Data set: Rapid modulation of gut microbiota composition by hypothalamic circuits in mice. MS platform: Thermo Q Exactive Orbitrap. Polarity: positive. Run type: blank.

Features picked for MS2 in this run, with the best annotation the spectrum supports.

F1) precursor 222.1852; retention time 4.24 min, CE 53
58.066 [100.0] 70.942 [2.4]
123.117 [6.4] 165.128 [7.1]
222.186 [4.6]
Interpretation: The ion is C14H24NO+. Confidence 0.98.
Peaks:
58.066 C3H8N+
123.117 C9H15+ (loss of C5H9NO)
165.128 C11H17O+ (loss of C3H7N)
222.186 C14H24NO+ (precursor)

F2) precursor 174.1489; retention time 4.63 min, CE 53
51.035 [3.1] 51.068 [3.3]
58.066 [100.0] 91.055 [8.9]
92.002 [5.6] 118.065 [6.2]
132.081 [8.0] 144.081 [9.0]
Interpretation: Likely formula C9H19NO2 ([M+H]+, ion C9H20NO2+). Confidence 0.96.
Peaks:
58.066 C3H8N+
91.055 C7H7+ (loss of C2H13NO2)

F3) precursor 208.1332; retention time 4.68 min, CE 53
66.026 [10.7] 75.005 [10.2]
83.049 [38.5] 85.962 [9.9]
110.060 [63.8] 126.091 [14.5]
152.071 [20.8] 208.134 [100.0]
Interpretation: The ion is C12H18NO2+. Likely class: Benzene and substituted derivatives. Confidence 1.00.
Peaks:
83.049 C5H7O+
110.060 C6H8NO+ (loss of C6H10O)
126.091 C7H12NO+ (loss of C5H6O)
152.071 C8H10NO2+ (loss of C4H8)
208.134 C12H18NO2+ (precursor)

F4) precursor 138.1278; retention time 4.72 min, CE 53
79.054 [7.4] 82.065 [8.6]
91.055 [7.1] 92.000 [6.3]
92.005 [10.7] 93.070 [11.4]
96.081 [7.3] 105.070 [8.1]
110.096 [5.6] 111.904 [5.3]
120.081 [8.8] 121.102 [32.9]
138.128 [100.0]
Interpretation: The ion is C9H16N+. Confidence 1.00.
Peaks:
79.054 C6H7+ (loss of C3H9N)
82.065 C5H8N+ (loss of C4H8)
93.070 C7H9+ (loss of C2H7N)
96.081 C6H10N+ (loss of C3H6)
110.096 C7H12N+ (loss of C2H4)
121.102 C9H13+ (loss of NH3)
138.128 C9H16N+ (precursor)

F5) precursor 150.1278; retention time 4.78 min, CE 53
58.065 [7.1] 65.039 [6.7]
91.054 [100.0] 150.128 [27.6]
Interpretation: The ion is C10H16N+. Likely class: Benzene and substituted derivatives. Confidence 1.00.
Peaks:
58.065 C3H8N+ (loss of C7H8)
65.039 C5H5+ (loss of C5H11N)
91.054 C7H7+ (loss of C3H9N)
150.128 C10H16N+ (precursor)
Candidates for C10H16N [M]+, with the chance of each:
Benzyltrimethylammonium, C[N+](C)(C)Cc1ccccc1, p=30%
not listed, p=70%

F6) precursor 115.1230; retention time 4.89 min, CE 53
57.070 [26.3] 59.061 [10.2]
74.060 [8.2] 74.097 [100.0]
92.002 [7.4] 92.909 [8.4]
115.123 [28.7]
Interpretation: The ion is C6H15N2+. Confidence 1.00.
Peaks:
57.070 C4H9+ (loss of C2H6N2)
59.061 C2H7N2+ (loss of C4H8)
74.097 C4H12N+ (loss of C2H3N)
115.123 C6H15N2+ (precursor)

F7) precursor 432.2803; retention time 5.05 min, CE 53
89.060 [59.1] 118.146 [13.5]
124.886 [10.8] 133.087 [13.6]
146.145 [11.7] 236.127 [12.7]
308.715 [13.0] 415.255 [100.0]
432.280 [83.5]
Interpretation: [M+NH4]+ of C18H38O10: Nonaethylene glycol, OCCOCCOCCOCCOCCOCCOCCOCCOCCO, or an isomer much like it. Likely class: Organooxygen compounds. Confidence 0.90.
Peaks:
89.060 C4H9O2+
133.087 C6H13O3+
415.255 C18H39O10+ (loss of NH3)
432.280 C18H42NO10+ (precursor)
Candidates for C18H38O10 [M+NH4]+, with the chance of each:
Nonaethylene glycol, OCCOCCOCCOCCOCCOCCOCCOCCOCCO, p=48%
not listed, p=52%

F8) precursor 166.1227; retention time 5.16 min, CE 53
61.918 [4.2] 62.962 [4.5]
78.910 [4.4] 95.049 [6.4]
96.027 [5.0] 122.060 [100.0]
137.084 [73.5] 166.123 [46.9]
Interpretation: The ion is C10H16NO+. Confidence 1.00.
Peaks:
95.049 C6H7O+ (loss of C4H9N)
122.060 C7H8NO+ (loss of C3H8)
137.084 C8H11NO+•
166.123 C10H16NO+ (precursor)

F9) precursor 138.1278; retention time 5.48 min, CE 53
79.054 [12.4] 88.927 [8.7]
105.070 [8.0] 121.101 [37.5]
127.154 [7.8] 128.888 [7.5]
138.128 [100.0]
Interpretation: The ion is C9H16N+. Confidence 0.99.
Peaks:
79.054 C6H7+ (loss of C3H9N)
121.101 C9H13+ (loss of NH3)
138.128 C9H16N+ (precursor)

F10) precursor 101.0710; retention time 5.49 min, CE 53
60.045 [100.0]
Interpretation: The ion is C4H9N2O+. Another ion of the same compound would help confirm this. Confidence 0.94.
Peaks:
60.045 C2H6NO+ (loss of C2H3N)

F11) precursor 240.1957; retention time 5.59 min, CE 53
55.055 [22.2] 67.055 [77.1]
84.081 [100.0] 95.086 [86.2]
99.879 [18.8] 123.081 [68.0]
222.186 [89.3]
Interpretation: Likely formula C14H25NO2 ([M+H]+, ion C14H26NO2+). Confidence 0.73.
Peaks:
55.055 C4H7+
67.055 C5H7+
84.081 C5H10N+
95.086 C7H11+
123.081 C8H11O+
222.186 C14H24NO+ (loss of H2O)

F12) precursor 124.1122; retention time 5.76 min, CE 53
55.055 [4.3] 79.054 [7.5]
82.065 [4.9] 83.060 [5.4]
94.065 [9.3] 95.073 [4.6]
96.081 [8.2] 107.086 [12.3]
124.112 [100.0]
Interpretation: The ion is C8H14N+. Confidence 0.97.
Peaks:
55.055 C4H7+ (loss of C4H7N)
79.054 C6H7+ (loss of C2H7N)
82.065 C5H8N+ (loss of C3H6)
94.065 C6H8N+ (loss of C2H6)
96.081 C6H10N+ (loss of C2H4)
107.086 C8H11+ (loss of NH3)
124.112 C8H14N+ (precursor)

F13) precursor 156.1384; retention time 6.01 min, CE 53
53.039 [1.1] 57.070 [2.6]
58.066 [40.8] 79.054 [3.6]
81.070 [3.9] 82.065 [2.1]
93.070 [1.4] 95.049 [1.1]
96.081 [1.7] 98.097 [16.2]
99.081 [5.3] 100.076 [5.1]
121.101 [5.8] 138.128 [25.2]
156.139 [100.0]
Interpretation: Likely formula C9H17NO ([M+H]+, ion C9H18NO+). Confidence 0.92.
Peaks:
57.070 C4H9+ (loss of C5H9NO)
58.066 C3H8N+ (loss of C6H10O)
79.054 C6H7+ (loss of C3H11NO)
81.070 C6H9+ (loss of C3H9NO)
82.065 C5H8N+ (loss of C4H10O)
96.081 C6H10N+ (loss of C3H8O)
98.097 C6H12N+ (loss of C3H6O)
99.081 C6H11O+ (loss of C3H7N)
100.076 C5H10NO+ (loss of C4H8)
121.101 C9H13+ (loss of H2O + NH3)
138.128 C9H16N+ (loss of H2O)
156.139 C9H18NO+ (precursor)
Candidates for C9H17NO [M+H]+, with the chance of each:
Triacetonamine, CC1(C)CC(=O)CC(C)(C)N1, p=20%
not listed, p=80%

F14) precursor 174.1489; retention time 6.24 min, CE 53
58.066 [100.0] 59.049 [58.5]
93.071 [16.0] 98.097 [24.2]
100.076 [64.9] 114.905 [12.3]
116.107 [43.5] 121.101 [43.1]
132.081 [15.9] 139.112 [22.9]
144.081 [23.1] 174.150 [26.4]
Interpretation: The ion is C9H20NO2+. Confidence 0.99.
Peaks:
58.066 C3H8N+
59.049 C3H7O+
93.071 C7H9+ (loss of C2H11NO2)
98.097 C6H12N+ (loss of C3H8O2)
100.076 C5H10NO+ (loss of C4H10O)
116.107 C6H14NO+ (loss of C3H6O)
121.101 C9H13+ (loss of 2 H2O + NH3)
139.112 C9H15O+ (loss of H2O + NH3)
174.150 C9H20NO2+ (precursor)

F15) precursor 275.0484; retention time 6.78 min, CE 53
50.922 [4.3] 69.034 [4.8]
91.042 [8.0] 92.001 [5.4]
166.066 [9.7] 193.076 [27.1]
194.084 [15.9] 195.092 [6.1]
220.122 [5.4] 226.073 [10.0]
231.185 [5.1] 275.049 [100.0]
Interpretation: Best structure, with high confidence: Ensulizole, O=S(=O)(O)c1ccc2nc(-c3ccccc3)[nH]c2c1 (C13H10N2O3S, [M+H]+). Likely class: Benzimidazoles. Confidence 0.98.
Peaks:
69.034 C4H5O+
91.042 C6H5N+•
92.001 C4N2O+•
166.066 C12H8N+
193.076 C13H9N2+ (loss of H2O3S)
194.084 C13H10N2+•
195.092 C13H11N2+ (loss of SO3)
226.073 C13H10N2O2+•
275.049 C13H11N2O3S+ (precursor)
Candidates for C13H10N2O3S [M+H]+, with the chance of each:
Ensulizole, O=S(=O)(O)c1ccc2nc(-c3ccccc3)[nH]c2c1, p=98%
not listed, p=2%

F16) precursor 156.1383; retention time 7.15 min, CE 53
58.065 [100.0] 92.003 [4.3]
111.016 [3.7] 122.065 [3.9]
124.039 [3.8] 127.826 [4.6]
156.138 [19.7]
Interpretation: The ion is C9H18NO+. Confidence 1.00.
Peaks:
58.065 C3H8N+ (loss of C6H10O)
156.138 C9H18NO+ (precursor)
Candidates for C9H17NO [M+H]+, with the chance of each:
Triacetonamine, CC1(C)CC(=O)CC(C)(C)N1, p=15%
2-[(dimethylamino)methyl]cyclohexan-1-one, CN(C)CC1CCCCC1=O, p=3%
not listed, p=82%

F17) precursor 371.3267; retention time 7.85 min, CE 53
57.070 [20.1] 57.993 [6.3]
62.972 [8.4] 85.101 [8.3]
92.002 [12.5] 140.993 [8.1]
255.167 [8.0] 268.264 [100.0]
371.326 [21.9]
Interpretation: The ion is C21H43N2O3+. Confidence 0.99.
Peaks:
57.070 C4H9+
57.993 CNO2+
85.101 C6H13+
268.264 C17H34NO+
371.326 C21H43N2O3+ (precursor)

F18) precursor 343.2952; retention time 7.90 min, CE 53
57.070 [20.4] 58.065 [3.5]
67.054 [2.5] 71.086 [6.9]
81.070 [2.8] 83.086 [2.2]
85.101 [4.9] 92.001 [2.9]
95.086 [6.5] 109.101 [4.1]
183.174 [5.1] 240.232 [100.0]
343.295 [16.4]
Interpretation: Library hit: Lauramidopropyl betaine; C19H38N2O3; [M+H]+; CCCCCCCCCCCC(=O)NCCC[N+](C)(C)CC(=O)[O-]. Chain, branch and double-bond positions are not determined.
Peaks:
57.070 C4H9+
58.065 C3H8N+
67.054 C5H7+
71.086 C5H11+
81.070 C6H9+
83.086 C6H11+
85.101 C6H13+
95.086 C7H11+
109.101 C8H13+
183.174 C12H23O+
240.232 C15H30NO+
343.295 C19H39N2O3+ (precursor)

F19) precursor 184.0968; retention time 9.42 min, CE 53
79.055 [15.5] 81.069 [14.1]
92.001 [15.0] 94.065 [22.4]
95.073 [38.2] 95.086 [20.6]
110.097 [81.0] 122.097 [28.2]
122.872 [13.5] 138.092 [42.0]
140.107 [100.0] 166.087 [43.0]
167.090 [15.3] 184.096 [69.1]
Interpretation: The ion is C9H14NO3+. Confidence 1.00.
Peaks:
79.055 C6H7+
81.069 C6H9+
94.065 C6H8N+ (loss of C3H6O3)
95.086 C7H11+ (loss of C2H3NO3)
110.097 C7H12N+ (loss of C2H2O3)
122.097 C8H12N+ (loss of CH2O3)
138.092 C8H12NO+ (loss of CH2O2)
140.107 C8H14NO+ (loss of CO2)
166.087 C9H12NO2+ (loss of H2O)
184.096 C9H14NO3+ (precursor)

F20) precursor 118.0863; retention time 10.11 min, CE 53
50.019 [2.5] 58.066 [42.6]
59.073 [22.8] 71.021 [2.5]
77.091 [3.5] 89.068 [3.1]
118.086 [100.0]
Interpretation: The ion is C5H12NO2+. Confidence 0.99.
Peaks:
58.066 C3H8N+ (loss of C2H4O2)
118.086 C5H12NO2+ (precursor)

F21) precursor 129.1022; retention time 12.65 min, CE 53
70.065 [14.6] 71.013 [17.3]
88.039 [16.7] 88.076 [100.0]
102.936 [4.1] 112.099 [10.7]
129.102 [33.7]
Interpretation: The ion is C6H13N2O+. Confidence 0.99.
Peaks:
70.065 C4H8N+ (loss of C2H5NO)
88.076 C4H10NO+ (loss of C2H3N)
129.102 C6H13N2O+ (precursor)

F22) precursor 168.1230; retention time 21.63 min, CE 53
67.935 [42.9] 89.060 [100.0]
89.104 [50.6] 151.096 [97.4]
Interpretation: The ion is C6H18NO4+. Confidence 0.98.
Peaks:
89.060 C4H9O2+ (loss of C2H9NO2)
151.096 C6H15O4+ (loss of NH3)
Candidates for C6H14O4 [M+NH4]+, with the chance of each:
Triethylene glycol, OCCOCCOCCO, p=30%
not listed, p=70%

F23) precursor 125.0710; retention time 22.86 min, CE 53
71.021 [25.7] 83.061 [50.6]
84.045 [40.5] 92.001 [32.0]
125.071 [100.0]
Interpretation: The ion is C6H9N2O+. Confidence 0.96.
Peaks:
83.061 C4H7N2+ (loss of C2H2O)
84.045 C4H6NO+ (loss of C2H3N)
125.071 C6H9N2O+ (precursor)

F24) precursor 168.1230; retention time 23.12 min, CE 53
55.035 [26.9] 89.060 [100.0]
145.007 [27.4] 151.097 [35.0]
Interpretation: The ion is C6H18NO4+. Confidence 1.00.
Peaks:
89.060 C4H9O2+ (loss of C2H9NO2)
151.097 C6H15O4+ (loss of NH3)
Candidates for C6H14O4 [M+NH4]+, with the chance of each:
Triethylene glycol, OCCOCCOCCO, p=30%
not listed, p=70%
